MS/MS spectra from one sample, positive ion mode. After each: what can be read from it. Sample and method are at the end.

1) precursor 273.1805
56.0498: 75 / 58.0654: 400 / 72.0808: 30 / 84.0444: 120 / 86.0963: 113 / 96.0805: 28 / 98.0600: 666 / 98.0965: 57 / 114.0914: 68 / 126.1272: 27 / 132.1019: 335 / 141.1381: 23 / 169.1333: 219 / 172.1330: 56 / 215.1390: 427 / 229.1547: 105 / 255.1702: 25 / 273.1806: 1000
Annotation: Ion C13H25N2O4+, likely [M+H]+ of C13H24N2O4; structure open. (p = 0.74). RT = 559 s.
Fragment ions: 56.0498 C3H6N+; 58.0654 C3H8N+; 72.0808 C4H10N+; 84.0444 C4H6NO+ (C9H19NO3 lost); 86.0963 C5H12N+ (C8H13NO4 lost); 96.0805 C6H10N+ (C7H15NO4 lost); 98.0600 C5H8NO+ (C8H17NO3 lost); 98.0965 C6H12N+ (C7H13NO4 lost); 114.0914 C6H12NO+ (C7H13NO3 lost); 126.1272 C8H16N+ (C5H9NO4 lost); 132.1019 C6H14NO2+ (C7H11NO2 lost); 169.1333 C9H17N2O+ (C4H8O3 lost); 172.1330 C9H18NO2+ (C4H7NO2 lost); 215.1390 C10H19N2O3+ (C3H6O lost); 229.1547 C11H21N2O3+ (C2H4O lost); 273.1806 precursor

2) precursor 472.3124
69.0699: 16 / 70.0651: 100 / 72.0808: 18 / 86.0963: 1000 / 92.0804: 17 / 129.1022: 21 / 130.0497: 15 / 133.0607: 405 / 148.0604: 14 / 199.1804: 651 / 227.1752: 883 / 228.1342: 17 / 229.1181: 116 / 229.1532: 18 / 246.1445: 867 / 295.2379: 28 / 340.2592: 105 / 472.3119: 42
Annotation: Ion C22H42N5O6+, likely [M+H]+ of C22H41N5O6; structure open. (p = 0.99). RT = 560 s.
Fragment ions: 70.0651 C4H8N+; 86.0963 C5H12N+; 133.0607 C4H9N2O3+; 199.1804 C11H23N2O+; 227.1752 C12H23N2O2+; 229.1181 C10H17N2O4+; 246.1445 C10H20N3O4+; 340.2592 C18H34N3O3+ (C4H8N2O3 lost); 472.3119 precursor

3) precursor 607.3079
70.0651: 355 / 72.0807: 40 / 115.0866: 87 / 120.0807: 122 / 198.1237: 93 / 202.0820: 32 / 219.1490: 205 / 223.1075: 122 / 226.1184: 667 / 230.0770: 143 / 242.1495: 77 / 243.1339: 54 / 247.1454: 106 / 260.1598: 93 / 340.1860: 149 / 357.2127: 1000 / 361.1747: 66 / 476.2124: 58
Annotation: Ion C28H43N6O9+, likely [M+H]+ of C28H42N6O9; structure open. Likely class: Polypeptides. (p = 1.00). RT = 562 s.
Fragment ions: 70.0651 C4H8N+; 115.0866 C5H11N2O+; 120.0807 C8H10N+; 198.1237 C9H16N3O2+; 219.1490 C13H19N2O+; 223.1075 C11H15N2O3+; 226.1184 C10H16N3O3+; 230.0770 C8H12N3O5+; 242.1495 C11H20N3O3+; 243.1339 C11H19N2O4+; 260.1598 C11H22N3O4+; 340.1860 C16H26N3O5+; 476.2124 C22H30N5O7+ (C6H13NO2 lost)

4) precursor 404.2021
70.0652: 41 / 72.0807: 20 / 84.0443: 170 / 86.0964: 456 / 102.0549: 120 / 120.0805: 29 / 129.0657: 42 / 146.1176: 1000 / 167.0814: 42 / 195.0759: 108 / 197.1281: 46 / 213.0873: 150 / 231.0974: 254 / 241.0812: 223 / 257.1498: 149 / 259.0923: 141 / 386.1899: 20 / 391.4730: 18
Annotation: Ion C17H30N3O8+, likely [M+H]+ of C17H29N3O8; structure open. (p = 1.00). RT = 562 s.
Chance of each structure for C17H29N3O8 [M+H]+: COC(=O)C(CC(C)C)NC(=O)C(CCC(=O)O)NC(=O)C(N)CCC(=O)O (in silico) (16%); CCC(C)C(NC(=O)C(CCC(=O)O)NC(=O)C(N)CCC(=O)O)C(=O)OC (in silico) (4%); other (80%)
Fragment ions: 70.0652 C4H8N+; 84.0443 C4H6NO+; 86.0964 C5H12N+; 102.0549 C4H8NO2+; 129.0657 C5H9N2O2+; 146.1176 C7H16NO2+; 167.0814 C8H11N2O2+; 195.0759 C9H11N2O3+; 197.1281 C10H17N2O2+; 213.0873 C9H13N2O4+ (C8H17NO4 lost); 231.0974 C9H15N2O5+ (C8H15NO3 lost); 241.0812 C10H13N2O5+ (C7H17NO3 lost); 257.1498 C12H21N2O4+ (C5H9NO4 lost); 259.0923 C10H15N2O6+ (C7H15NO2 lost)

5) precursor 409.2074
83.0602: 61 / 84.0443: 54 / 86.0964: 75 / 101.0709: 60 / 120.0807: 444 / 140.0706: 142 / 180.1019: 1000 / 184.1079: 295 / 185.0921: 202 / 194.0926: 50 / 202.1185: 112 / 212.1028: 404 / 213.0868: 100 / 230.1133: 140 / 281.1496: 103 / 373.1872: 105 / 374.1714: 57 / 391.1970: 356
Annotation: Ion C19H29N4O6+, likely [M+H]+ of C19H28N4O6; structure open. Likely class: Polypeptides. (p = 1.00). RT = 563 s.
Chance of each structure for C19H28N4O6 [M+H]+: COC(=O)C(Cc1ccccc1)NC(=O)C(NC(=O)C(N)CCC(N)=O)C(C)O (in silico) (25%); other (75%)
Fragment ions: 83.0602 C4H7N2+; 84.0443 C4H6NO+; 86.0964 C5H12N+; 101.0709 C4H9N2O+; 120.0807 C8H10N+; 140.0706 C7H10NO2+; 180.1019 C10H14NO2+; 184.1079 C8H14N3O2+; 185.0921 C8H13N2O3+; 194.0926 C9H12N3O2+; 202.1185 C8H16N3O3+; 212.1028 C9H14N3O3+ (C10H15NO3 lost); 213.0868 C9H13N2O4+ (C10H16N2O2 lost); 230.1133 C9H16N3O4+ (C10H13NO2 lost); 281.1496 C14H21N2O4+ (C5H8N2O2 lost); 373.1872 C19H25N4O4+ (2 H2O lost); 374.1714 C19H24N3O5+ (H2O + NH3 lost); 391.1970 C19H27N4O5+ (H2O lost)

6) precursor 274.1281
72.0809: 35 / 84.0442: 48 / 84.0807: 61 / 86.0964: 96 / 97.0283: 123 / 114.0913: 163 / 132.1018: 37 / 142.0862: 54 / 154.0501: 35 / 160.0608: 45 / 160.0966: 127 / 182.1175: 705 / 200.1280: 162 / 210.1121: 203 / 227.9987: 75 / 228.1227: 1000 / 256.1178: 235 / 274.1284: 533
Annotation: Ion C12H20NO6+, likely [M+H]+ of C12H19NO6; structure open. (p = 0.92). RT = 564 s.
Fragment ions: 84.0442 C4H6NO+ (C8H14O5 lost); 84.0807 C5H10N+ (C7H10O6 lost); 86.0964 C5H12N+ (C7H8O6 lost); 97.0283 C5H5O2+ (C7H15NO4 lost); 114.0913 C6H12NO+ (C6H8O5 lost); 142.0862 C7H12NO2+ (C5H8O4 lost); 160.0608 C6H10NO4+ (C6H10O2 lost); 160.0966 C7H14NO3+ (C5H6O3 lost); 182.1175 C10H16NO2+ (C2H4O4 lost); 200.1280 C10H18NO3+ (C2H2O3 lost); 210.1121 C11H16NO3+ (CH2O2 + H2O lost); 228.1227 C11H18NO4+ (CH2O2 lost); 256.1178 C12H18NO5+ (H2O lost); 274.1284 precursor

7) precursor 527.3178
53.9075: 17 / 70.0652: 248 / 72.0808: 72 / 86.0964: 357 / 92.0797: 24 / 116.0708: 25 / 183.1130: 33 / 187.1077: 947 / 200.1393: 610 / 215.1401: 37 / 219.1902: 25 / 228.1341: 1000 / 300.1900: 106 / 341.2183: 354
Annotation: Ion C24H43N6O7+, likely [M+H]+ of C24H42N6O7; structure open. (p = 0.94). RT = 565 s.
Fragment ions: 70.0652 C4H8N+; 72.0808 C4H10N+; 86.0964 C5H12N+; 187.1077 C8H15N2O3+; 200.1393 C9H18N3O2+; 228.1341 C10H18N3O3+; 300.1900 C12H24N6O3+•; 341.2183 C16H29N4O4+ (C8H14N2O3 lost)

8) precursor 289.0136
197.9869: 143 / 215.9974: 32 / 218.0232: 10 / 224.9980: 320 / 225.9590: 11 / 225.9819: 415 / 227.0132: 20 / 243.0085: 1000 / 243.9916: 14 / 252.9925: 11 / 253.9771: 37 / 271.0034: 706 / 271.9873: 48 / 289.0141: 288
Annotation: Ion C11H11Cl2N2O3+, likely [M+H]+ of C11H10Cl2N2O3; structure open. (p = 0.95). RT = 569 s.
Fragment ions: 197.9869 C9H6Cl2N+ (C2H5NO3 lost); 224.9980 C10H7Cl2N2+ (CH2O2 + H2O lost); 225.9819 C10H6Cl2NO+ (CH5NO2 lost); 243.0085 C10H9Cl2N2O+ (CH2O2 lost); 271.0034 C11H9Cl2N2O2+ (H2O lost); 271.9873 C11H8Cl2NO3+ (NH3 lost); 289.0141 precursor

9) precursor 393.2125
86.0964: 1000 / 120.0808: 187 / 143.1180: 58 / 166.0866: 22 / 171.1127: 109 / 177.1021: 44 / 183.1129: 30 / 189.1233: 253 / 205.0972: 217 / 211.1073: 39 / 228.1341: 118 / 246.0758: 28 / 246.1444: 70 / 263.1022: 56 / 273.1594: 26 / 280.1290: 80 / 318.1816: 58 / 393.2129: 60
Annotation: Ion C19H29N4O5+, likely [M+H]+ of C19H28N4O5; structure open. (p = 0.96). RT = 571 s.
Fragment ions: 86.0964 C5H12N+; 120.0808 C8H10N+; 143.1180 C7H15N2O+; 171.1127 C8H15N2O2+; 177.1021 C10H13N2O+; 189.1233 C8H17N2O3+; 205.0972 C11H13N2O2+ (C8H16N2O3 lost); 228.1341 C10H18N3O3+ (C9H11NO2 lost); 246.1444 C10H20N3O4+ (C9H9NO lost); 263.1022 C13H15N2O4+ (C6H14N2O lost); 280.1290 C13H18N3O4+ (C6H11NO lost); 318.1816 C17H24N3O3+ (C2H5NO2 lost); 393.2129 precursor

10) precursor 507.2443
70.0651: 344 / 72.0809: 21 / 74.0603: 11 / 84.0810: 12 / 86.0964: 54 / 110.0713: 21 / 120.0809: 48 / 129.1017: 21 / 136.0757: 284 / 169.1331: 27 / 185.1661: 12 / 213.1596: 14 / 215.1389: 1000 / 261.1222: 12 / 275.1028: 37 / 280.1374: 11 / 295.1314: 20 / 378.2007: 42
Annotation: Ion C24H35N4O8+, likely [M+H]+ of C24H34N4O8; structure open. (p = 0.98). RT = 571 s.
Chance of each structure for C24H34N4O8 [M+H]+: CC(C)C(NC(=O)C1CCCN1C(=O)C(CCC(=O)O)NC(=O)C(N)Cc1ccc(O)cc1)C(=O)O (in silico) (13%); CC(C)C(NC(=O)C1CCCN1C(=O)C(Cc1ccc(O)cc1)NC(=O)C(N)CCC(=O)O)C(=O)O (in silico) (5%); other (82%)
Fragment ions: 70.0651 C4H8N+; 86.0964 C5H12N+; 120.0809 C8H10N+; 136.0757 C8H10NO+; 215.1389 C10H19N2O3+

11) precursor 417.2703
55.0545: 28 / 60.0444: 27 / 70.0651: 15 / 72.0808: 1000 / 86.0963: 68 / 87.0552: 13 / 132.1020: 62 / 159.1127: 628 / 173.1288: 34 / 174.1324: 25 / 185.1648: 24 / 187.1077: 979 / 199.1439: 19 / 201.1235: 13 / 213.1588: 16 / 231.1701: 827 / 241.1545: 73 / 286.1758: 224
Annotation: Ion C19H37N4O6+, likely [M+H]+ of C19H36N4O6; structure open. (p = 0.98). RT = 572 s.
Fragment ions: 72.0808 C4H10N+; 86.0963 C5H12N+; 132.1020 C6H14NO2+; 159.1127 C7H15N2O2+; 187.1077 C8H15N2O3+; 231.1701 C11H23N2O3+ (C8H14N2O3 lost); 241.1545 C12H21N2O3+ (C7H16N2O3 lost); 286.1758 C13H24N3O4+ (C6H13NO2 lost)

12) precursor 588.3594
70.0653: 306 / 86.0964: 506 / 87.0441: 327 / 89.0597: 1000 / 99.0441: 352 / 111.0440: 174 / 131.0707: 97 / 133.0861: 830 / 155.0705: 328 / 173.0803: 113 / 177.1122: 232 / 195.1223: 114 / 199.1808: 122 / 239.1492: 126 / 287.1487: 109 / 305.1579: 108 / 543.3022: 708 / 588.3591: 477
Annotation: Composition C26H54NO13+; not identified further. (p = 0.93). RT = 574 s.
Fragment ions: 87.0441 C4H7O2+; 89.0597 C4H9O2+; 99.0441 C5H7O2+; 111.0440 C6H7O2+; 131.0707 C6H11O3+; 133.0861 C6H13O3+; 155.0705 C8H11O3+; 173.0803 C8H13O4+; 177.1122 C8H17O4+; 195.1223 C8H19O5+; 239.1492 C10H23O6+; 287.1487 C14H23O6+; 543.3022 C24H47O13+ (C2H7N lost); 588.3591 precursor

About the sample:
Source: Homo sapiens
Method: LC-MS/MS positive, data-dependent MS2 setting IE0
Material: vaginal fluid
Data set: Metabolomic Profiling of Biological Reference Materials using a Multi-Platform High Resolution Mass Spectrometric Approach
Keywords: Metabolomics, Biofluid
